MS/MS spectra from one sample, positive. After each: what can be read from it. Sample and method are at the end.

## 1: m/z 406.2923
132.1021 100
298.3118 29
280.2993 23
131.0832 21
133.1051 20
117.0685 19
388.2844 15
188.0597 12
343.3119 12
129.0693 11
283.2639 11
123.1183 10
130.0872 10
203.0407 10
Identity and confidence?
Best ion formula, uncertain: C24H40NO4+. Estimated probability 0.84. RT = 646 s.
Peak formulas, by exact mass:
- 388.2844 C24H38NO3+ (loss of H2O)
- 283.2639 C18H35O2+
- 132.1021 C6H14NO2+
- 131.0832 C10H11+
- 130.0872 C6H12NO2+
- 129.0693 C10H9+
- 117.0685 C9H9+

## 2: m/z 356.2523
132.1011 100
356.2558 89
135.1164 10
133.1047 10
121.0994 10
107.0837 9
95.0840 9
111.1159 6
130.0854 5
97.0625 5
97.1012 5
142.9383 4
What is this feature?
Ion C21H35NNaO2+, likely [M+Na]+ of C21H35NO2; structure open. Another ion of the same compound would help confirm this. Estimated probability 0.91. RT = 653 s.
Peak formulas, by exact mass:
- 356.2558 C21H35NNaO2+ precursor
- 135.1164 C10H15+
- 132.1011 C6H14NO2+
- 130.0854 C6H12NO2+
- 111.1159 C8H15+
- 97.1012 C7H13+

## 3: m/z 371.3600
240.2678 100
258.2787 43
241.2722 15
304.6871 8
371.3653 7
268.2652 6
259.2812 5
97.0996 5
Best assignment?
Ion C22H47N2O2+, likely [M+H]+ of C22H46N2O2; structure open. Estimated probability 0.92. RT = 607 s.
Peak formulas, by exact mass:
- 371.3653 C22H47N2O2+ precursor
- 258.2787 C16H36NO+
- 240.2678 C16H34N+
- 97.0996 C7H13+

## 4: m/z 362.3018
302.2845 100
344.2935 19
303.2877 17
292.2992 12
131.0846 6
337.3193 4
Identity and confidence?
Composition C23H40NO2+; not identified further. Estimated probability 0.99. RT = 720 s.
Peak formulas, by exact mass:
- 344.2935 C23H38NO+ (loss of H2O)
- 302.2845 C21H36N+ (loss of C2H4O2)
- 292.2992 C20H38N+ (loss of C3H2O2)
- 131.0846 C10H11+

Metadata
Species: Photorhabdus or Xenorhabdus
Instrument: impact
Study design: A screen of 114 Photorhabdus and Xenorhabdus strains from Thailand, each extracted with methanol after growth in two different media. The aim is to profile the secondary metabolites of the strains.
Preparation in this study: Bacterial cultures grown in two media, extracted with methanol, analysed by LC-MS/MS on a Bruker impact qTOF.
Material: bacterial culture extract
Method: Bruker impact qTOF LC-MS/MS
Extract: methanol
Dataset: PhotoXeno Thai screen
Tags: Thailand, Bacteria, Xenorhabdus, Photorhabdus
